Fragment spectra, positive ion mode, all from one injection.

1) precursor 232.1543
- Major (> 50 %): 86.0964 [C5H12N+],85.0284 [C4H5O2+]
- Moderate (15–50 %): 232.1542 [precursor],173.0809 [C8H13O4+ loss of C3H9N]
- Minor (≤ 15 %): 87.0998,60.0812 [C3H10N+],74.0602 [C3H8NO+],69.0701 [C5H9+],86.0317,144.1020
Result: Fragments are those of a acylcarnitine. Mass fits CAR 4:0, C11H21NO4, as [M+H]+. Elutes at 0.7 min.

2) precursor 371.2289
- Major (> 50 %): 371.2285 [precursor],130.0865 [C6H12NO2+],147.1129 [C6H15N2O2+]
- Moderate (15–50 %): 84.0809 [C5H10N+],129.1023 [C6H13N2O+],197.1287 [C10H17N2O2+],86.0964 [C5H12N+],70.0654 [C4H8N+],84.0444 [C4H6NO+]
- Minor (≤ 15 %): 215.1389 [C10H19N2O3+]
Result: Composition C17H31N4O5+; not identified further. Elutes at 0.7 min.
Structure candidates, most likely first: Pyroglutamylisoleucyllysine, CCC(C)C(NC(=O)C1CCC(=O)N1)C(=O)NC(CCCCN)C(=O)O as [M+H]+ 0.22; PyroGlu-Leu-Lys, CC(C)CC(NC(=O)C1CCC(=O)N1)C(=O)NC(CCCCN)C(=O)O as [M+H]+ 0.07; glutamylisoleucyllysine, CCC(C)C(NC(=O)C(N)CCC(=O)O)C(=O)NC(CCCCN)C(=O)O as [M+H-H2O]+ 0.04; glutamylleucyllysine, CC(C)CC(NC(=O)C(N)CCC(=O)O)C(=O)NC(CCCCN)C(=O)O as [M+H-H2O]+ 0.04; none of these 0.63

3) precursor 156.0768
- Major (> 50 %): 110.0714 [C5H8N3+ histidine immonium]
- Moderate (15–50 %): 106.9920,125.0027,156.0767 [precursor]
- Minor (≤ 15 %): 97.0076,111.9684,95.0604 [C5H7N2+ loss of CH3NO2],111.0746,78.9972,126.9557
Result: histidine, NC(Cc1c[nH]cn1)C(=O)O; C6H9N3O2, [M+H]+. No standard was run. Elutes at 0.7 min.
Structure candidates for C6H9N3O2 [M+H]+, most likely first: histidine, NC(Cc1c[nH]cn1)C(=O)O 0.94; none of these 0.06

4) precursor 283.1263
- Major (> 50 %): 283.1263 [precursor]
- Moderate (15–50 %): 170.0425 [C5H9NNaO4+],152.0318 [C5H7NNaO3+]
- Minor (≤ 15 %): 154.0840 [C6H13NNaO2+],89.0596 [C4H9O2+],197.1286 [C10H17N2O2+ loss of CH3NaO3],132.1023 [C6H14NO2+],133.0861 [C6H13O3+],243.1340 [C11H19N2O4+ loss of HNaO],86.0965 [C5H12N+]
Result: Ion C11H20N2NaO5+, likely [M+Na]+ of C11H20N2O5; structure open. Likely class: Carboxylic acids and derivatives. Elutes at 0.7 min.

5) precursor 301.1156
- Major (> 50 %): 301.1155 [precursor],204.0633 [C9H11NNaO3+ loss of C5H7NO]
- Moderate (15–50 %): 89.0596,138.0527 [C5H9NNaO2+],133.0859
- Minor (≤ 15 %): 86.0964 [C5H12N+],70.0654 [C4H8N+],205.0670,185.1651,283.1747
Result: Ion C14H18N2NaO4+, likely [M+Na]+ of C14H18N2O4; structure open. Likely class: Carboxylic acids and derivatives. Elutes at 0.7 min.
Structure candidates for C14H18N2O4 [M+Na]+, most likely first: prolyltyrosine, O=C(O)C(Cc1ccc(O)cc1)NC(=O)C1CCCN1 0.21; tyrosyl-proline, NC(Cc1ccc(O)cc1)C(=O)N1CCCC1C(=O)O 0.05; none of these 0.74

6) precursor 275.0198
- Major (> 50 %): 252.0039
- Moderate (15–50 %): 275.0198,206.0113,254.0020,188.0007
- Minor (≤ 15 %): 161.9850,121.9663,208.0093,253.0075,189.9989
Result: No annotation. Elutes at 0.8 min.

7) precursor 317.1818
- Major (> 50 %): 158.0924 [C6H12N3O2+]
- Moderate (15–50 %): 141.0661 [C6H9N2O2+],186.0875 [C7H12N3O3+],86.0965 [C5H12N+],124.0395 [C6H6NO2+],132.1022 [C6H14NO2+],283.1287,203.1390 [C9H19N2O3+],113.0709 [C5H9N2O+]
- Minor (≤ 15 %): 237.1234 [C12H17N2O3+ loss of CH8N2O2]
Result: Ion C13H25N4O5+, likely [M+H]+ of C13H24N4O5; structure open. Elutes at 0.8 min.
Structure candidates for C13H24N4O5 [M+H]+, most likely first: Asn-Ala-Leu, CC(C)CC(NC(=O)C(C)NC(=O)C(N)CC(N)=O)C(=O)O 0.19; Asn-Ala-Ile, CCC(C)C(NC(=O)C(C)NC(=O)C(N)CC(N)=O)C(=O)O 0.11; none of these 0.70

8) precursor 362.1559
- Major (> 50 %): 185.0559 [C7H9N2O4+],86.0965 [C5H12N+]
- Moderate (15–50 %): 203.0666 [C7H11N2O5+],132.1020 [C6H14NO2+],231.0609 [C8H11N2O6+],88.0393 [C3H6NO2+]
- Minor (≤ 15 %): 143.0455 [C5H7N2O3+],247.1291 [C10H19N2O5+],70.0290 [C3H4NO+],159.0765 [C6H11N2O3+]
Result: Ion C14H24N3O8+, likely [M+H]+ of C14H23N3O8; structure open. Likely class: Polypeptides. Elutes at 0.9 min.
Structure candidates for C14H23N3O8 [M+H]+, most likely first: Asp-Asp-Leu, CC(C)CC(NC(=O)C(CC(=O)O)NC(=O)C(N)CC(=O)O)C(=O)O 0.12; Asp-Asp-Ile, CCC(C)C(NC(=O)C(CC(=O)O)NC(=O)C(N)CC(=O)O)C(=O)O 0.12; none of these 0.76

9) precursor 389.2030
- Major (> 50 %): 201.1237 [C9H17N2O3+]
- Moderate (15–50 %): 149.0235 [C8H5O3+],161.0921 [C6H13N2O3+],229.1182 [C10H17N2O4+],86.0964 [C5H12N+]
- Minor (≤ 15 %): 202.1273,156.1019 [C8H14NO2+],300.1555 [C13H22N3O5+ loss of C3H7NO2],141.1025 [C7H13N2O+],183.1130
Result: Ion C16H29N4O7+, likely [M+H]+ of C16H28N4O7; structure open. Elutes at 0.9 min.
Structure candidates for C16H28N4O7 [M+H]+, most likely first: CCC(C)C(NC(=O)C(N)CC(=O)O)C(=O)NC(C)C(=O)NC(C)C(=O)O (in silico) 0.08; CC(C)CC(NC(=O)C(N)CC(=O)O)C(=O)NC(C)C(=O)NC(C)C(=O)O (in silico) 0.07; none of these 0.85

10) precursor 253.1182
- Major (> 50 %): 166.0864 [C9H12NO2+ (*NC(Cc1ccccc1)C(=O)O)],120.0810 [C8H10N+ phenylalanine immonium],60.0448 [C2H6NO+]
- Moderate (15–50 %): 207.1130 [C11H15N2O2+ loss of CH2O2],253.1182 [precursor]
- Minor (≤ 15 %): 167.0897,235.1077 [C12H15N2O3+ loss of H2O],121.0843,87.0554 [C3H7N2O+],208.1166
Result: C12H16N2O4, seen as [M+H]+. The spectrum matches Ser-phe, NC(CO)C(=O)NC(Cc1ccccc1)C(=O)O (MSI level 2). Elutes at 0.9 min.

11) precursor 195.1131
- Major (> 50 %): 195.1133 [precursor],89.0597
- Moderate (15–50 %): 70.0654 [C4H8N+],109.9588,73.0287 [C3H5O2+]
- Minor (≤ 15 %): 133.0863,149.9616,98.0600 [C5H8NO+ loss of C5H7NO],153.9487,135.0444 [C8H7O2+ loss of C2H8N2]
Result: Ion C10H15N2O2+, likely [M+H]+ of C10H14N2O2; structure open. Elutes at 0.9 min.
Structure candidates for C10H14N2O2 [M+H]+, most likely first: O=C1C2CCCN2C(=O)C2CCCN12 0.50; C=CCC1NC(=O)C2CCCN2C1=O 0.04; O=C1NC2(CCC2)C(=O)N2CCCC12 0.03; none of these 0.43

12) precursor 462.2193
- Major (> 50 %): 86.0965 [C5H12N+],260.0877 [C9H14N3O6+]
- Moderate (15–50 %): 203.0666 [C7H11N2O5+],143.1181 [C7H15N2O+],171.1127 [C8H15N2O2+],345.1761 [C14H25N4O6+],327.1659
- Minor (≤ 15 %): 157.0611 [C6H9N2O3+],60.0448 [C2H6NO+],84.0444 [C4H6NO+]
Result: Ion C18H32N5O9+, likely [M+H]+ of C18H31N5O9; structure open. Elutes at 0.9 min.

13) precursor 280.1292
- Major (> 50 %): 200.0709 [C12H10NO2+ loss of CH8N2O2],246.0761,175.0867 [C10H11N2O+],120.0809 [C8H10N+ phenylalanine immonium]
- Moderate (15–50 %): 87.0553 [C3H7N2O+],221.0920 [C11H13N2O3+ (*C(N)C(=O)NC(Cc1ccccc1)C(=O)O)],166.0864 [C9H12NO2+ (*NC(Cc1ccccc1)C(=O)O)],263.1025 [C13H15N2O4+ loss of NH3],201.0745,234.1234 [C12H16N3O2+ loss of CH2O2]
Result: Putatively asparaginyl-phenylalanine (C13H17N3O4, [M+H]+): NC(=O)CC(N)C(=O)NC(Cc1ccccc1)C(=O)O. Elutes at 0.9 min.

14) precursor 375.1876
- Major (> 50 %): 86.0965 [C5H12N+],187.1443 [C9H19N2O2+],132.1022 [C6H14NO2+]
- Moderate (15–50 %): 161.0920 [C6H13N2O3+],199.0718 [C8H11N2O4+],215.1389 [C10H19N2O3+],84.0445 [C4H6NO+],181.0612 [C8H9N2O3+],102.0551 [C4H8NO2+],216.0979 [C8H14N3O4+]
Result: Ion C15H27N4O7+, likely [M+H]+ of C15H26N4O7; structure open. Elutes at 0.9 min.

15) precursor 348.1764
- Major (> 50 %): 189.0873 [C7H13N2O4+],217.0819 [C8H13N2O5+]
- Moderate (15–50 %): 86.0965 [C5H12N+],144.0658 [C6H10NO3+],154.0500 [C7H8NO3+],126.0551 [C6H8NO2+],171.0768 [C7H11N2O3+],60.0448 [C2H6NO+],132.1021 [C6H14NO2+]
- Minor (≤ 15 %): 190.0910
Result: Ion C14H26N3O7+, likely [M+H]+ of C14H25N3O7; structure open. Elutes at 1.0 min.
Structure candidates for C14H25N3O7 [M+H]+, most likely first: Asp-Thr-Leu, CC(C)CC(NC(=O)C(NC(=O)C(N)CC(=O)O)C(C)O)C(=O)O 0.10; Asp-Thr-Ile, CCC(C)C(NC(=O)C(NC(=O)C(N)CC(=O)O)C(C)O)C(=O)O 0.08; none of these 0.82

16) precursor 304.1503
- Major (> 50 %): 86.0965 [C5H12N+],132.1021 [C6H14NO2+]
- Moderate (15–50 %): 145.0610 [C5H9N2O3+],127.0504 [C5H7N2O2+],240.1342 [C11H18N3O3+ loss of CH2O2 + H2O],173.0558 [C6H9N2O4+],189.1237 [C8H17N2O3+],143.1181 [C7H15N2O+],88.0393 [C3H6NO2+]
- Minor (≤ 15 %): 85.0397 [C3H5N2O+]
Result: Ion C12H22N3O6+, likely [M+H]+ of C12H21N3O6; structure open. Elutes at 1.0 min.
Structure candidates for C12H21N3O6 [M+H]+, most likely first: Asp-Gly-Leu, CC(C)CC(NC(=O)CNC(=O)C(N)CC(=O)O)C(=O)O 0.16; Asp-Gly-Ile, CCC(C)C(NC(=O)CNC(=O)C(N)CC(=O)O)C(=O)O 0.09; none of these 0.75

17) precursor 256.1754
- Major (> 50 %): 89.0597 [C4H9O2+],133.0862 [C6H13O3+],239.1489
- Minor (≤ 15 %): 240.1524,177.1122 [C8H17O4+ loss of C2H9NO2],134.0894,90.0631,151.0968,195.1232,84.9599
Result: Level 3: C10H22O6 | [M+NH4]+ | pentaethylene glycol or isomer | OCCOCCOCCOCCOCCO. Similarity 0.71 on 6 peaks. Elutes at 1.0 min.

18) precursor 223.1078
- Major (> 50 %): 120.0809 [C8H10N+ phenylalanine immonium],166.0864 [C9H12NO2+ (*NC(Cc1ccccc1)C(=O)O)]
- Moderate (15–50 %): 177.1024 [C10H13N2O+ loss of CH2O2]
- Minor (≤ 15 %): 121.0842,167.0897,223.1076 [precursor],178.1058,131.0494 [C9H7O+ loss of C2H8N2O2],200.9730,141.9589
Result: Neutral formula C11H14N2O3 ([M+H]+); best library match Glycyl-L-phenylalanine, SMILES NCC(=O)NC(Cc1ccccc1)C(=O)O. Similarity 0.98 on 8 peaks. Elutes at 1.0 min.

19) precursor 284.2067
- Major (> 50 %): 239.1488 [C10H23O6+ loss of C2H7N],89.0597 [C4H9O2+],133.0862 [C6H13O3+]
- Moderate (15–50 %): 72.0810,127.0868,70.0654,155.0818,118.0864
- Minor (≤ 15 %): 240.1527,229.1547
Result: Composition C12H30NO6+; not identified further. Elutes at 1.0 min.

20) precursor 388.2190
- Major (> 50 %): 186.0876 [C7H12N3O3+]
- Moderate (15–50 %): 169.0608 [C7H9N2O3+],132.1022 [C6H14NO2+],212.1032 [C9H14N3O3+],203.1392 [C9H19N2O3+],257.1242 [C10H17N4O4+],86.0965 [C5H12N+],141.0660 [C6H9N2O2+],240.0980 [C10H14N3O4+],129.0661 [C5H9N2O2+]
Result: Ion C16H30N5O6+, likely [M+H]+ of C16H29N5O6; structure open. Elutes at 1.0 min.

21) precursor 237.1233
- Major (> 50 %): 166.0863 [C9H12NO2+ loss of C3H5NO],120.0809 [C8H10N+]
- Minor (≤ 15 %): 146.0602 [C9H8NO+ loss of C3H9NO2],167.0896,89.0597,237.1234 [precursor],121.0842,191.1182 [C11H15N2O+ loss of CH2O2],133.0862,136.0760
Result: Composition C12H17N2O3+; not identified further. Elutes at 1.1 min.
Structure candidates for C12H16N2O3 [M+H]+, most likely first: Ala-phe, CC(N)C(=O)NC(Cc1ccccc1)C(=O)O 0.29; 2-(ethylcarbamoylamino)-3-phenylpropanoic acid, CCNC(=O)NC(Cc1ccccc1)C(=O)O 0.08; beta-Ala-Phe, NCCC(=O)NC(Cc1ccccc1)C(=O)O 0.03; none of these 0.60

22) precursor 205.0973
- Major (> 50 %): 188.0708 [C11H10NO2+ loss of NH3],146.0602 [C9H8NO+ loss of C2H5NO]
- Minor (≤ 15 %): 189.0742,144.0810 [C10H10N+ loss of CH3NO2],159.0916 [C10H11N2+ loss of CH2O2],147.0634,118.0652 [C8H8N+ loss of C3H5NO2],132.0810 [C9H10N+ loss of C2H3NO2],170.0600 [C11H8NO+ loss of H2O + NH3],145.0842
Result: Level 2: Tryptophan | C11H12N2O2 | [M+H]+ | NC(Cc1c[nH]c2ccccc12)C(=O)O Alternative with the same formula: O=C(O)CNCc1c[nH]c2ccccc12. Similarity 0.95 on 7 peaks. Elutes at 1.1 min.

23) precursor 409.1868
- Major (> 50 %): 188.0708 [C11H10NO2+]
- Moderate (15–50 %): 205.0973 [C11H13N2O2+],146.0602 [C9H8NO+]
- Minor (≤ 15 %): 189.0741,206.1008,159.0916,144.0809,147.0634,132.0809
Result: Composition C22H25N4O4+; not identified further. Elutes at 1.1 min.
Structure candidates for C11H12N2O2 [2M+H]+, most likely first: Tryptophan, NC(Cc1c[nH]c2ccccc12)C(=O)O 0.30; none of these 0.70

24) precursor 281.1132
- Major (> 50 %): 120.0810 [C8H10N+ phenylalanine immonium],166.0864 [C9H12NO2+]
- Moderate (15–50 %): 88.0393 [C3H6NO2+],200.0710 [C12H10NO2+ loss of CH7NO3],175.0868 [C10H11N2O+],235.1077 [C12H15N2O3+ loss of CH2O2],246.0761 [C13H12NO4+ loss of H2O + NH3]
- Minor (≤ 15 %): 221.0921 [C11H13N2O3+ (*C(N)C(O)=NC(Cc1ccccc1)C(=O)O)],121.0843,281.1130 [precursor]
Result: [M+H]+ of Asp-Phe (C13H16N2O5); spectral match. NC(CC(=O)O)C(O)=NC(Cc1ccccc1)C(=O)O. Elutes at 1.1 min.

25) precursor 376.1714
- Major (> 50 %): 217.0819 [C8H13N2O5+],245.0768 [C9H13N2O6+]
- Moderate (15–50 %): 181.0609 [C8H9N2O3+],102.0550 [C4H8NO2+],86.0965 [C5H12N+],88.0393 [C3H6NO2+],84.0445 [C4H6NO+],132.1021 [C6H14NO2+]
- Minor (≤ 15 %): 199.0719 [C8H11N2O4+],157.0611 [C6H9N2O3+]
Result: Ion C15H26N3O8+, likely [M+H]+ of C15H25N3O8; structure open. Elutes at 1.1 min.
Structure candidates for C15H25N3O8 [M+H]+, most likely first: Asp-Glu-Leu, CC(C)CC(NC(=O)C(CCC(=O)O)NC(=O)C(N)CC(=O)O)C(=O)O 0.10; Asp-Glu-Ile, CCC(C)C(NC(=O)C(CCC(=O)O)NC(=O)C(N)CC(=O)O)C(=O)O 0.07; Glu-Asp-Ile, CCC(C)C(NC(=O)C(CC(=O)O)NC(=O)C(N)CCC(=O)O)C(=O)O 0.04; none of these 0.79

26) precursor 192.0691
- Major (> 50 %): 144.0657 [C6H10NO3+ loss of CH4S],104.0529 [C4H10NS+ loss of C3H4O3],98.0601 [C5H8NO+ loss of C2H6O2S],150.0584 [C5H12NO2S+ loss of C2H2O]
- Moderate (15–50 %): 56.0499 [C3H6N+],133.0320 [C5H9O2S+ loss of C2H5NO],61.0110 [C2H5S+],146.0636 [C6H12NOS+ loss of CH2O2]
- Minor (≤ 15 %): 107.9599,102.0550 [C4H8NO2+ loss of C3H6OS]
Result: [M+H]+, C7H13NO3S, CSCCC(N=C(C)O)C(=O)O, N-acetyl-dl-methionine [level 2] Could also be CCCC(=O)NC(CS)C(=O)O. Elutes at 1.2 min.

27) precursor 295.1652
- Major (> 50 %): 120.0809 [C8H10N+],166.0864 [C9H12NO2+],231.1128 [C13H15N2O2+ loss of C2H8O2]
- Moderate (15–50 %): 84.0445 [C4H6NO+],277.1183,86.0965 [C5H12N+]
- Minor (≤ 15 %): 102.0550 [C4H8NO2+],186.0917 [C12H12NO+],167.0896,121.0843
Result: Ion C15H23N2O4+, likely [M+H]+ of C15H22N2O4; structure open. Likely class: Carboxylic acids and derivatives. Elutes at 1.2 min.

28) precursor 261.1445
- Major (> 50 %): 86.0965 [C5H12N+],132.1021 [C6H14NO2+]
- Moderate (15–50 %): 84.0445 [C4H6NO+],261.1443 [precursor],130.0501 [C5H8NO3+],198.1128 [C10H16NO3+ loss of CH5NO2]
- Minor (≤ 15 %): 244.1178 [C11H18NO5+ loss of NH3],87.0998,133.1054,142.0500 [C6H8NO3+]
Result: Level 2: gamma-Glutamylleucine | C11H20N2O5 | [M+H]+ | CC(C)CC(NC(=O)CCC(N)C(=O)O)C(=O)O Regioisomers cannot be ruled out by MS2. Elutes at 1.2 min.

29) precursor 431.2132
- Major (> 50 %): 203.1029 [C8H15N2O4+],70.0654 [C4H8N+]
- Moderate (15–50 %): 201.1235 [C9H17N2O3+]
- Minor (≤ 15 %): 86.0964 [C5H12N+],204.1061,90.9766,63.0899,341.0974,92.1068
Result: Ion C18H31N4O8+, likely [M+H]+ of C18H30N4O8; structure open. Elutes at 1.2 min.
Structure candidates for C18H30N4O8 [M+H]+, most likely first: CCC(C)C(NC(=O)C(N)CC(=O)O)C(=O)N1CCCC1C(=O)NC(CO)C(=O)O (in silico) 0.11; CC(C)CC(NC(=O)C(N)CC(=O)O)C(=O)N1CCCC1C(=O)NC(CO)C(=O)O (in silico) 0.06; none of these 0.83

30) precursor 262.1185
- Major (> 50 %): 245.0920 [C13H13N2O3+ loss of NH3],159.0917 [C10H11N2+],86.0965,144.0810 [C10H10N+]
- Moderate (15–50 %): 170.0602 [C11H8NO+ loss of C2H8N2O2],132.0809 [C9H10N+],246.0956,203.0818 [C11H11N2O2+ loss of C2H5NO],130.0653 [C9H8N+]
- Minor (≤ 15 %): 132.1022
Result: Level 3: C13H15N3O3 | [M+H]+ | Trp-gly or isomer | NC(Cc1c[nH]c2ccccc12)C(=O)NCC(=O)O. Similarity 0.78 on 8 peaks. Elutes at 1.3 min.

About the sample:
Organism: Homo sapiens
MS platform: Q Exactive
Study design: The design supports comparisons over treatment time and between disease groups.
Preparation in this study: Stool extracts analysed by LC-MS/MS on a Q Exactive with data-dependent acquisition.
Run details: material: feces; clinical group: inflammatory bowel disease; time: week 2
Study: Untargeted Metabolomics Samples UCSD
